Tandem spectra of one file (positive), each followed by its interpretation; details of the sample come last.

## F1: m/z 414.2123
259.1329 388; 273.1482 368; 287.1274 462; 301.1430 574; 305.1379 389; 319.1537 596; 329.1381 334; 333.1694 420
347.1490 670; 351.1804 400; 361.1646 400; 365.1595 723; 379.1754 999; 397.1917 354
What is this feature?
C20H32NO8+; most likely C20H28O8 as [M+NH4]+. No structure assigned. Confidence 0.99. Retention time: 429 s.
Peak assignments: m/z 273.1482 C17H21O3+; m/z 287.1274 C17H19O4+; m/z 301.1430 C18H21O4+; m/z 305.1379 C17H21O5+; m/z 319.1537 C18H23O5+ loss of C2H9NO3; m/z 329.1381 C19H21O5+ loss of CH11NO3; m/z 333.1694 C19H25O5+ loss of CH7NO3; m/z 347.1490 C19H23O6+ loss of CH9NO2; m/z 351.1804 C19H27O6+ loss of CH5NO2; m/z 361.1646 C20H25O6+ loss of 2 H2O + NH3; m/z 365.1595 C19H25O7+ loss of CH7NO; m/z 379.1754 C20H27O7+ loss of H2O + NH3

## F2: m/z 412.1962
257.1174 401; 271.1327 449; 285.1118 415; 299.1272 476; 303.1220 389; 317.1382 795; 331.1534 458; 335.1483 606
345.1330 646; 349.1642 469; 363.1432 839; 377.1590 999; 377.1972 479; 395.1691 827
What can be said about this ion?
C20H30NO8+; most likely C20H26O8 as [M+NH4]+. No structure assigned. Confidence 0.99. Retention time: 429 s.
Peak assignments: m/z 271.1327 C17H19O3+; m/z 285.1118 C17H17O4+; m/z 299.1272 C18H19O4+; m/z 303.1220 C17H19O5+; m/z 317.1382 C18H21O5+ loss of C2H9NO3; m/z 331.1534 C19H23O5+ loss of CH7NO3; m/z 335.1483 C18H23O6+ loss of C2H7NO2; m/z 345.1330 C19H21O6+ loss of CH9NO2; m/z 349.1642 C19H25O6+ loss of CH5NO2; m/z 363.1432 C19H23O7+ loss of CH7NO; m/z 377.1590 C20H25O7+ loss of H2O + NH3; m/z 395.1691 C20H27O8+ loss of NH3

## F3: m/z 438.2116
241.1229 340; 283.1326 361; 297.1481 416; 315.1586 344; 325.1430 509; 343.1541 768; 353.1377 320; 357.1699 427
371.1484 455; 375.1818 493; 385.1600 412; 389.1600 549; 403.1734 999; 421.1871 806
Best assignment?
C22H32NO8+; most likely C22H28O8 as [M+NH4]+. No structure assigned. Confidence 0.98. Retention time: 429 s.
Peak assignments: m/z 241.1229 C16H17O2+; m/z 297.1481 C19H21O3+; m/z 315.1586 C19H23O4+; m/z 325.1430 C20H21O4+; m/z 343.1541 C20H23O5+ loss of C2H9NO3; m/z 353.1377 C21H21O5+ loss of CH11NO3; m/z 357.1699 C21H25O5+ loss of CH7NO3; m/z 371.1484 C21H23O6+ loss of CH9NO2; m/z 375.1818 C21H27O6+ loss of CH5NO2; m/z 389.1600 C21H25O7+ loss of CH7NO; m/z 403.1734 C22H27O7+ loss of H2O + NH3; m/z 421.1871 C22H29O8+ loss of NH3

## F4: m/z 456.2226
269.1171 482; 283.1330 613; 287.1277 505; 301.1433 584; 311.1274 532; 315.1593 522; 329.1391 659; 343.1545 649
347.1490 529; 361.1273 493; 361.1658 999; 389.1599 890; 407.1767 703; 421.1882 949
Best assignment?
The ion is C22H34NO9+. Confidence 1.00. Retention time: 430 s.
Peak assignments: m/z 311.1274 C19H19O4+; m/z 315.1593 C19H23O4+; m/z 329.1391 C19H21O5+; m/z 343.1545 C20H23O5+; m/z 347.1490 C19H23O6+; m/z 361.1273 C19H21O7+ loss of C3H13NO2; m/z 361.1658 C20H25O6+ loss of C2H9NO3; m/z 389.1599 C21H25O7+ loss of CH9NO2

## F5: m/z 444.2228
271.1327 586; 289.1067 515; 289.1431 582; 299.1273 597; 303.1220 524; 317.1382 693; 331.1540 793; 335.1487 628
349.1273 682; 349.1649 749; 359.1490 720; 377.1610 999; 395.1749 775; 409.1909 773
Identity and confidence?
C21H34NO9+; most likely C21H30O9 as [M+NH4]+. No structure assigned. Confidence 0.92. Retention time: 430 s.
Peak assignments: m/z 299.1273 C18H19O4+; m/z 317.1382 C18H21O5+; m/z 331.1540 C19H23O5+; m/z 335.1487 C18H23O6+; m/z 349.1273 C18H21O7+ loss of C3H13NO2; m/z 349.1649 C19H25O6+ loss of C2H9NO3; m/z 359.1490 C20H23O6+ loss of CH11NO3; m/z 377.1610 C20H25O7+ loss of CH9NO2

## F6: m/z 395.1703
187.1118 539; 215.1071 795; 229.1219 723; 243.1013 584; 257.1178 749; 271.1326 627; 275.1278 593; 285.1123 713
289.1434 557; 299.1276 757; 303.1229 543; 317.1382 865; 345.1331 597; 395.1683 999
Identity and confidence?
C20H27O8+; most likely C20H26O8 as [M+H]+. No structure assigned. Confidence 0.96. Retention time: 431 s.
Peak assignments: m/z 187.1118 C13H15O+; m/z 215.1071 C14H15O2+; m/z 229.1219 C15H17O2+; m/z 243.1013 C15H15O3+; m/z 257.1178 C16H17O3+; m/z 271.1326 C17H19O3+; m/z 275.1278 C16H19O4+; m/z 285.1123 C17H17O4+; m/z 289.1434 C17H21O4+; m/z 299.1276 C18H19O4+ loss of C2H8O4; m/z 303.1229 C17H19O5+ loss of C3H8O3; m/z 317.1382 C18H21O5+ loss of C2H6O3; m/z 345.1331 C19H21O6+ loss of CH6O2; m/z 395.1683 precursor

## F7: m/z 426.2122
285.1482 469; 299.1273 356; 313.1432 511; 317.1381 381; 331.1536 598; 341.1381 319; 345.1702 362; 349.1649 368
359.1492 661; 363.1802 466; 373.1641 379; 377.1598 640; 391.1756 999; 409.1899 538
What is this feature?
C21H32NO8+; most likely C21H28O8 as [M+NH4]+. No structure assigned. Confidence 0.98. Retention time: 431 s.
Peak assignments: m/z 285.1482 C18H21O3+; m/z 299.1273 C18H19O4+; m/z 313.1432 C19H21O4+; m/z 317.1381 C18H21O5+; m/z 331.1536 C19H23O5+ loss of C2H9NO3; m/z 341.1381 C20H21O5+ loss of CH11NO3; m/z 345.1702 C20H25O5+ loss of CH7NO3; m/z 349.1649 C19H25O6+ loss of C2H7NO2; m/z 359.1492 C20H23O6+ loss of CH9NO2; m/z 363.1802 C20H27O6+ loss of CH5NO2; m/z 373.1641 C21H25O6+ loss of 2 H2O + NH3; m/z 377.1598 C20H25O7+ loss of CH7NO; m/z 391.1756 C21H27O7+ loss of H2O + NH3

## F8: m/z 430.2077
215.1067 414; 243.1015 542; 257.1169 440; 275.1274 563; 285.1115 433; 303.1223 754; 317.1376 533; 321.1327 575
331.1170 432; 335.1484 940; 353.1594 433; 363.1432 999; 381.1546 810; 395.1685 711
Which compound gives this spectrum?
C20H32NO9+; most likely C20H28O9 as [M+NH4]+. No structure assigned. Confidence 0.97. Retention time: 432 s.
Peak assignments: m/z 215.1067 C14H15O2+; m/z 285.1115 C17H17O4+; m/z 303.1223 C17H19O5+; m/z 317.1376 C18H21O5+; m/z 321.1327 C17H21O6+; m/z 331.1170 C18H19O6+ loss of C2H13NO3; m/z 335.1484 C18H23O6+ loss of C2H9NO3; m/z 353.1594 C18H25O7+ loss of C2H7NO2; m/z 363.1432 C19H23O7+ loss of CH9NO2; m/z 381.1546 C19H25O8+ loss of CH7NO; m/z 395.1685 C20H27O8+ loss of H2O + NH3

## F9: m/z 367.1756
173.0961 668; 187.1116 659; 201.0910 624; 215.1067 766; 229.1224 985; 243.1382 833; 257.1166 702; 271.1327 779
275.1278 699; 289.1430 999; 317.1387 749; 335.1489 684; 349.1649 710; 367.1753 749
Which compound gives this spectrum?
The ion is C19H27O7+. Confidence 1.00. Retention time: 432 s.
Peak assignments: m/z 173.0961 C12H13O+; m/z 187.1116 C13H15O+; m/z 201.0910 C13H13O2+; m/z 215.1067 C14H15O2+; m/z 229.1224 C15H17O2+; m/z 243.1382 C16H19O2+; m/z 257.1166 C16H17O3+; m/z 271.1327 C17H19O3+ loss of C2H8O4; m/z 275.1278 C16H19O4+ loss of C3H8O3; m/z 289.1430 C17H21O4+ loss of C2H6O3; m/z 317.1387 C18H21O5+ loss of CH6O2; m/z 335.1489 C18H23O6+ loss of CH4O; m/z 349.1649 C19H25O6+ loss of H2O; m/z 367.1753 precursor

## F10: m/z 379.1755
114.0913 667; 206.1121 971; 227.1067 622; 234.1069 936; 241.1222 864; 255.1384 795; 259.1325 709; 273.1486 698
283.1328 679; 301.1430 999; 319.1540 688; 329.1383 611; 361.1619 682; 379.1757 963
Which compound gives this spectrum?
C20H27O7+; most likely C20H26O7 as [M+H]+. No structure assigned. Confidence 0.94. Retention time: 432 s.
Peak assignments: m/z 227.1067 C15H15O2+; m/z 241.1222 C16H17O2+; m/z 255.1384 C17H19O2+; m/z 259.1325 C16H19O3+; m/z 273.1486 C17H21O3+; m/z 283.1328 C18H19O3+ loss of C2H8O4; m/z 301.1430 C18H21O4+ loss of C2H6O3; m/z 319.1540 C18H23O5+ loss of C2H4O2; m/z 329.1383 C19H21O5+ loss of CH6O2; m/z 379.1757 precursor

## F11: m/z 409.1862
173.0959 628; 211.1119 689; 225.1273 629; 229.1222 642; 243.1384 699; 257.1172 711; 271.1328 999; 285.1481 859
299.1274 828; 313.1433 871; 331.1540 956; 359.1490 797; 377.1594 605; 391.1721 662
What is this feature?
Unassigned. Retention time: 432 s.

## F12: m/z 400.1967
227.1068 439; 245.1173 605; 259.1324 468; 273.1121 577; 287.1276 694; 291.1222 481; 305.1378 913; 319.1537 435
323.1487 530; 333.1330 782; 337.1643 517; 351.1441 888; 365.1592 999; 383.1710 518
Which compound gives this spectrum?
C19H30NO8+; most likely C19H26O8 as [M+NH4]+. No structure assigned. Confidence 0.98. Retention time: 433 s.
Peak assignments: m/z 259.1324 C16H19O3+; m/z 273.1121 C16H17O4+; m/z 287.1276 C17H19O4+; m/z 291.1222 C16H19O5+; m/z 305.1378 C17H21O5+ loss of C2H9NO3; m/z 319.1537 C18H23O5+ loss of CH7NO3; m/z 323.1487 C17H23O6+ loss of C2H7NO2; m/z 333.1330 C18H21O6+ loss of CH9NO2; m/z 337.1643 C18H25O6+ loss of CH5NO2; m/z 351.1441 C18H23O7+ loss of CH7NO; m/z 365.1592 C19H25O7+ loss of H2O + NH3; m/z 383.1710 C19H27O8+ loss of NH3

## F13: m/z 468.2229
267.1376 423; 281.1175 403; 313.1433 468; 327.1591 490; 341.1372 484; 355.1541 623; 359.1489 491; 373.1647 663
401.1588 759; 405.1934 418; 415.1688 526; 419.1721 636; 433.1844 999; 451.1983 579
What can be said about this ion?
C23H34NO9+; most likely C23H30O9 as [M+NH4]+. No structure assigned. Confidence 0.95. Retention time: 434 s.
Peak assignments: m/z 327.1591 C20H23O4+; m/z 341.1372 C20H21O5+; m/z 355.1541 C21H23O5+; m/z 359.1489 C20H23O6+; m/z 373.1647 C21H25O6+ loss of C2H9NO3; m/z 401.1588 C22H25O7+ loss of CH9NO2; m/z 433.1844 C23H29O8+ loss of H2O + NH3; m/z 451.1983 C23H31O9+ loss of NH3

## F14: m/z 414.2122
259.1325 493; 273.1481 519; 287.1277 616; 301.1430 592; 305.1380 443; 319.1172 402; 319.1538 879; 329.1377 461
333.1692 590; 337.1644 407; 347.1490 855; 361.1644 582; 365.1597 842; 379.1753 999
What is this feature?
C20H32NO8+; most likely C20H28O8 as [M+NH4]+. No structure assigned. Confidence 1.00. Retention time: 435 s.
Peak assignments: m/z 273.1481 C17H21O3+; m/z 287.1277 C17H19O4+; m/z 301.1430 C18H21O4+; m/z 305.1380 C17H21O5+; m/z 319.1172 C17H19O6+ loss of C3H13NO2; m/z 319.1538 C18H23O5+ loss of C2H9NO3; m/z 329.1377 C19H21O5+ loss of CH11NO3; m/z 333.1692 C19H25O5+ loss of CH7NO3; m/z 337.1644 C18H25O6+ loss of C2H7NO2; m/z 347.1490 C19H23O6+ loss of CH9NO2; m/z 361.1644 C20H25O6+ loss of 2 H2O + NH3; m/z 365.1597 C19H25O7+ loss of CH7NO; m/z 379.1753 C20H27O7+ loss of H2O + NH3

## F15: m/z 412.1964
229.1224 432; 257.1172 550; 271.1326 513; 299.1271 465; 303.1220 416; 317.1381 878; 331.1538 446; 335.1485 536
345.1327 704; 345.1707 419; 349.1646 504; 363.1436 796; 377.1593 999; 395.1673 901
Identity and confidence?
C20H30NO8+; most likely C20H26O8 as [M+NH4]+. No structure assigned. Confidence 0.99. Retention time: 435 s.
Peak assignments: m/z 229.1224 C15H17O2+; m/z 271.1326 C17H19O3+; m/z 299.1271 C18H19O4+; m/z 303.1220 C17H19O5+; m/z 317.1381 C18H21O5+ loss of C2H9NO3; m/z 331.1538 C19H23O5+ loss of CH7NO3; m/z 335.1485 C18H23O6+ loss of C2H7NO2; m/z 345.1327 C19H21O6+ loss of CH9NO2; m/z 349.1646 C19H25O6+ loss of CH5NO2; m/z 363.1436 C19H23O7+ loss of CH7NO; m/z 377.1593 C20H25O7+ loss of H2O + NH3

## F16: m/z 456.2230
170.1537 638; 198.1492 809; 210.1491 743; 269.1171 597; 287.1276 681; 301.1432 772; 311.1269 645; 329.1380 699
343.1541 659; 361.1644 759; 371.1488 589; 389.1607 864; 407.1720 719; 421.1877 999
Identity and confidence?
The ion is C22H34NO9+. Confidence 0.99. Retention time: 436 s.
Peak assignments: m/z 170.1537 C10H20NO+; m/z 198.1492 C11H20NO2+; m/z 210.1491 C12H20NO2+; m/z 311.1269 C19H19O4+; m/z 329.1380 C19H21O5+; m/z 343.1541 C20H23O5+; m/z 361.1644 C20H25O6+ loss of C2H9NO3; m/z 371.1488 C21H23O6+ loss of CH11NO3; m/z 389.1607 C21H25O7+ loss of CH9NO2; m/z 407.1720 C21H27O8+ loss of CH7NO; m/z 421.1877 C22H29O8+ loss of H2O + NH3

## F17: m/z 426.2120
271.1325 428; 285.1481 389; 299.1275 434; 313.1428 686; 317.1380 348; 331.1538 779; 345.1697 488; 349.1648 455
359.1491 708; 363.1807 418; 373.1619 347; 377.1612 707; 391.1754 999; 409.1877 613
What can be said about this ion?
C21H32NO8+; most likely C21H28O8 as [M+NH4]+. No structure assigned. Confidence 0.97. Retention time: 437 s.
Peak assignments: m/z 285.1481 C18H21O3+; m/z 299.1275 C18H19O4+; m/z 313.1428 C19H21O4+; m/z 317.1380 C18H21O5+; m/z 331.1538 C19H23O5+ loss of C2H9NO3; m/z 345.1697 C20H25O5+ loss of CH7NO3; m/z 349.1648 C19H25O6+ loss of C2H7NO2; m/z 359.1491 C20H23O6+ loss of CH9NO2; m/z 363.1807 C20H27O6+ loss of CH5NO2; m/z 377.1612 C20H25O7+ loss of CH7NO; m/z 391.1754 C21H27O7+ loss of H2O + NH3

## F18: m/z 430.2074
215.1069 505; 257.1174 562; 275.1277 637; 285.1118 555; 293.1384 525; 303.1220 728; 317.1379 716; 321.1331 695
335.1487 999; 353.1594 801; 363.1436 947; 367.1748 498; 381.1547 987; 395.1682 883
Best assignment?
C20H32NO9+; most likely C20H28O9 as [M+NH4]+. No structure assigned. Confidence 0.96. Retention time: 438 s.
Peak assignments: m/z 215.1069 C14H15O2+; m/z 285.1118 C17H17O4+; m/z 293.1384 C16H21O5+; m/z 303.1220 C17H19O5+; m/z 317.1379 C18H21O5+; m/z 321.1331 C17H21O6+; m/z 335.1487 C18H23O6+ loss of C2H9NO3; m/z 353.1594 C18H25O7+ loss of C2H7NO2; m/z 363.1436 C19H23O7+ loss of CH9NO2; m/z 367.1748 C19H27O7+ loss of CH5NO2; m/z 381.1547 C19H25O8+ loss of CH7NO; m/z 395.1682 C20H27O8+ loss of H2O + NH3

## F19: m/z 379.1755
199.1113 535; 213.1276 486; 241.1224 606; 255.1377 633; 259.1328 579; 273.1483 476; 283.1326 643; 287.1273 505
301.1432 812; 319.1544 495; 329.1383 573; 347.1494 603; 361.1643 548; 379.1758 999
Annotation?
The ion is C20H27O7+. Confidence 1.00. Retention time: 439 s.
Peak assignments: m/z 199.1113 C14H15O+; m/z 213.1276 C15H17O+; m/z 241.1224 C16H17O2+; m/z 255.1377 C17H19O2+; m/z 259.1328 C16H19O3+; m/z 273.1483 C17H21O3+; m/z 283.1326 C18H19O3+ loss of C2H8O4; m/z 287.1273 C17H19O4+ loss of C3H8O3; m/z 301.1432 C18H21O4+ loss of C2H6O3; m/z 319.1544 C18H23O5+ loss of C2H4O2; m/z 329.1383 C19H21O5+ loss of CH6O2; m/z 347.1494 C19H23O6+ loss of CH4O; m/z 361.1643 C20H25O6+ loss of H2O; m/z 379.1758 precursor

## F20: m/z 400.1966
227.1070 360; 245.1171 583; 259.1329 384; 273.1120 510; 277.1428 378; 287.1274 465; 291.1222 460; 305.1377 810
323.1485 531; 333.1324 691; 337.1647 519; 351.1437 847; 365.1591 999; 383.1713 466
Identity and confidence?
C19H30NO8+; most likely C19H26O8 as [M+NH4]+. No structure assigned. Confidence 0.98. Retention time: 439 s.
Peak assignments: m/z 259.1329 C16H19O3+; m/z 273.1120 C16H17O4+; m/z 277.1428 C16H21O4+; m/z 287.1274 C17H19O4+; m/z 291.1222 C16H19O5+; m/z 305.1377 C17H21O5+ loss of C2H9NO3; m/z 323.1485 C17H23O6+ loss of C2H7NO2; m/z 333.1324 C18H21O6+ loss of CH9NO2; m/z 337.1647 C18H25O6+ loss of CH5NO2; m/z 351.1437 C18H23O7+ loss of CH7NO; m/z 365.1591 C19H25O7+ loss of H2O + NH3; m/z 383.1713 C19H27O8+ loss of NH3

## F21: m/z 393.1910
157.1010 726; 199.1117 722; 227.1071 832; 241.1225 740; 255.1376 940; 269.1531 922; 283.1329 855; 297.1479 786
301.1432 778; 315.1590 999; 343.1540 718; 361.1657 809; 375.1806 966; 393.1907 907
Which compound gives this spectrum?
The ion is C21H29O7+. Confidence 1.00. Retention time: 440 s.
Peak assignments: m/z 157.1010 C12H13+; m/z 199.1117 C14H15O+; m/z 227.1071 C15H15O2+; m/z 241.1225 C16H17O2+; m/z 255.1376 C17H19O2+; m/z 269.1531 C18H21O2+; m/z 283.1329 C18H19O3+; m/z 297.1479 C19H21O3+ loss of C2H8O4; m/z 301.1432 C18H21O4+ loss of C3H8O3; m/z 315.1590 C19H23O4+ loss of C2H6O3; m/z 343.1540 C20H23O5+ loss of CH6O2; m/z 361.1657 C20H25O6+ loss of CH4O; m/z 375.1806 C21H27O6+ loss of H2O; m/z 393.1907 precursor

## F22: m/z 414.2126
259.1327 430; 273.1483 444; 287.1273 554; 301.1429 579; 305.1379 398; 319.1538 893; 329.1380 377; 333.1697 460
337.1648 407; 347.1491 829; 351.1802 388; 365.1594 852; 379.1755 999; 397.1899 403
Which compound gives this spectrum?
C20H32NO8+; most likely C20H28O8 as [M+NH4]+. No structure assigned. Confidence 0.99. Retention time: 441 s.
Peak assignments: m/z 273.1483 C17H21O3+; m/z 287.1273 C17H19O4+; m/z 301.1429 C18H21O4+; m/z 305.1379 C17H21O5+; m/z 319.1538 C18H23O5+ loss of C2H9NO3; m/z 329.1380 C19H21O5+ loss of CH11NO3; m/z 333.1697 C19H25O5+ loss of CH7NO3; m/z 337.1648 C18H25O6+ loss of C2H7NO2; m/z 347.1491 C19H23O6+ loss of CH9NO2; m/z 351.1802 C19H27O6+ loss of CH5NO2; m/z 365.1594 C19H25O7+ loss of CH7NO; m/z 379.1755 C20H27O7+ loss of H2O + NH3

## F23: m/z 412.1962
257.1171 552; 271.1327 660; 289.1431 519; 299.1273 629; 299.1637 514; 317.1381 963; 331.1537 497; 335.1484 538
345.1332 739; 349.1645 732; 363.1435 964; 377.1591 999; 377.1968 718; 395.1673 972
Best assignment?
C20H30NO8+; most likely C20H26O8 as [M+NH4]+. No structure assigned. Confidence 0.98. Retention time: 441 s.
Peak assignments: m/z 271.1327 C17H19O3+; m/z 289.1431 C17H21O4+; m/z 299.1273 C18H19O4+; m/z 299.1637 C19H23O3+; m/z 317.1381 C18H21O5+ loss of C2H9NO3; m/z 331.1537 C19H23O5+ loss of CH7NO3; m/z 335.1484 C18H23O6+ loss of C2H7NO2; m/z 345.1332 C19H21O6+ loss of CH9NO2; m/z 349.1645 C19H25O6+ loss of CH5NO2; m/z 363.1435 C19H23O7+ loss of CH7NO; m/z 377.1591 C20H25O7+ loss of H2O + NH3

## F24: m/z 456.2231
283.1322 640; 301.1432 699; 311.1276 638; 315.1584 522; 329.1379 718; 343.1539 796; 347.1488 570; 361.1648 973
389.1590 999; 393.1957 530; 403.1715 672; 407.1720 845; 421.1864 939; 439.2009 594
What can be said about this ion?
C22H34NO9+; most likely C22H30O9 as [M+NH4]+. No structure assigned. Confidence 0.97. Retention time: 442 s.
Peak assignments: m/z 311.1276 C19H19O4+; m/z 315.1584 C19H23O4+; m/z 329.1379 C19H21O5+; m/z 343.1539 C20H23O5+; m/z 347.1488 C19H23O6+; m/z 361.1648 C20H25O6+ loss of C2H9NO3; m/z 389.1590 C21H25O7+ loss of CH9NO2; m/z 407.1720 C21H27O8+ loss of CH7NO; m/z 421.1864 C22H29O8+ loss of H2O + NH3

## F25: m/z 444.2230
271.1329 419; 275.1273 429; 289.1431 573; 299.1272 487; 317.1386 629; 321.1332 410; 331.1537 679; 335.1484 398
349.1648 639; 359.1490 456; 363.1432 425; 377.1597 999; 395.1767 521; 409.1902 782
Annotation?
C21H34NO9+; most likely C21H30O9 as [M+NH4]+. No structure assigned. Confidence 0.92. Retention time: 442 s.
Peak assignments: m/z 299.1272 C18H19O4+; m/z 317.1386 C18H21O5+; m/z 331.1537 C19H23O5+; m/z 335.1484 C18H23O6+; m/z 349.1648 C19H25O6+ loss of C2H9NO3; m/z 359.1490 C20H23O6+ loss of CH11NO3; m/z 363.1432 C19H23O7+ loss of C2H11NO2; m/z 377.1597 C20H25O7+ loss of CH9NO2

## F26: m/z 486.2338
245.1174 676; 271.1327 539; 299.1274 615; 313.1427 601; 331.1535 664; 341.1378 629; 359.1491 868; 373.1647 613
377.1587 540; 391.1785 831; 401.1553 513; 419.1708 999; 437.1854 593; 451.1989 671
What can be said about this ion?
The ion is C23H36NO10+. Confidence 0.99. Retention time: 443 s.
Peak assignments: m/z 245.1174 C15H17O3+; m/z 341.1378 C20H21O5+; m/z 359.1491 C20H23O6+; m/z 373.1647 C21H25O6+; m/z 377.1587 C20H25O7+; m/z 419.1708 C22H27O8+ loss of CH9NO2

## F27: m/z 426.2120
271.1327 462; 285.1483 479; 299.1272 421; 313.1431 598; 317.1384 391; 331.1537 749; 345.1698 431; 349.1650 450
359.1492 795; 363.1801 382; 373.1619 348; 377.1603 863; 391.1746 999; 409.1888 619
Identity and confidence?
C21H32NO8+; most likely C21H28O8 as [M+NH4]+. No structure assigned. Confidence 0.97. Retention time: 444 s.
Peak assignments: m/z 285.1483 C18H21O3+; m/z 299.1272 C18H19O4+; m/z 313.1431 C19H21O4+; m/z 317.1384 C18H21O5+; m/z 331.1537 C19H23O5+ loss of C2H9NO3; m/z 345.1698 C20H25O5+ loss of CH7NO3; m/z 349.1650 C19H25O6+ loss of C2H7NO2; m/z 359.1492 C20H23O6+ loss of CH9NO2; m/z 363.1801 C20H27O6+ loss of CH5NO2; m/z 377.1603 C20H25O7+ loss of CH7NO; m/z 391.1746 C21H27O7+ loss of H2O + NH3

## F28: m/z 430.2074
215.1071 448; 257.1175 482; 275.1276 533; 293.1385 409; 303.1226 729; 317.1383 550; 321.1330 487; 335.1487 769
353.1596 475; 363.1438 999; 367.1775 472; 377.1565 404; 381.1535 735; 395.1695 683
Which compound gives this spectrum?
C20H32NO9+; most likely C20H28O9 as [M+NH4]+. No structure assigned. Confidence 0.95. Retention time: 445 s.
Peak assignments: m/z 215.1071 C14H15O2+; m/z 293.1385 C16H21O5+; m/z 303.1226 C17H19O5+; m/z 317.1383 C18H21O5+; m/z 321.1330 C17H21O6+; m/z 335.1487 C18H23O6+ loss of C2H9NO3; m/z 353.1596 C18H25O7+ loss of C2H7NO2; m/z 363.1438 C19H23O7+ loss of CH9NO2; m/z 381.1535 C19H25O8+ loss of CH7NO; m/z 395.1695 C20H27O8+ loss of H2O + NH3

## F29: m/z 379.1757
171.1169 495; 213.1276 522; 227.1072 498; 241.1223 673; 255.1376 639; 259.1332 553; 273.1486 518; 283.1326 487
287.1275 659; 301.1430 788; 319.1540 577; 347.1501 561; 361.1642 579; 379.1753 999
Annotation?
The ion is C20H27O7+. Confidence 1.00. Retention time: 445 s.
Peak assignments: m/z 171.1169 C13H15+; m/z 213.1276 C15H17O+; m/z 227.1072 C15H15O2+; m/z 241.1223 C16H17O2+; m/z 255.1376 C17H19O2+; m/z 259.1332 C16H19O3+; m/z 273.1486 C17H21O3+; m/z 283.1326 C18H19O3+ loss of C2H8O4; m/z 287.1275 C17H19O4+ loss of C3H8O3; m/z 301.1430 C18H21O4+ loss of C2H6O3; m/z 319.1540 C18H23O5+ loss of C2H4O2; m/z 347.1501 C19H23O6+ loss of CH4O; m/z 361.1642 C20H25O6+ loss of H2O; m/z 379.1753 precursor

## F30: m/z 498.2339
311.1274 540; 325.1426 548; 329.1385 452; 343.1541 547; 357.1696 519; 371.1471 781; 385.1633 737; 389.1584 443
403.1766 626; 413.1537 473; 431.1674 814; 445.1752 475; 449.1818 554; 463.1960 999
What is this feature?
C24H36NO10+; most likely C24H32O10 as [M+NH4]+. No structure assigned. Confidence 0.95. Retention time: 446 s.
Peak assignments: m/z 357.1696 C21H25O5+; m/z 371.1471 C21H23O6+; m/z 385.1633 C22H25O6+; m/z 389.1584 C21H25O7+; m/z 403.1766 C22H27O7+ loss of C2H9NO3; m/z 449.1818 C23H29O9+ loss of CH7NO; m/z 463.1960 C24H31O9+ loss of H2O + NH3

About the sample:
Source given for the study: environmental samples
Acquired on: Q Exactive
This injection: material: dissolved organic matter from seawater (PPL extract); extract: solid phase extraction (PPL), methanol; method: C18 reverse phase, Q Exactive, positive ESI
Title: Lab ETNP 2017 and 2018
Tags: DOM, marine metabolomes
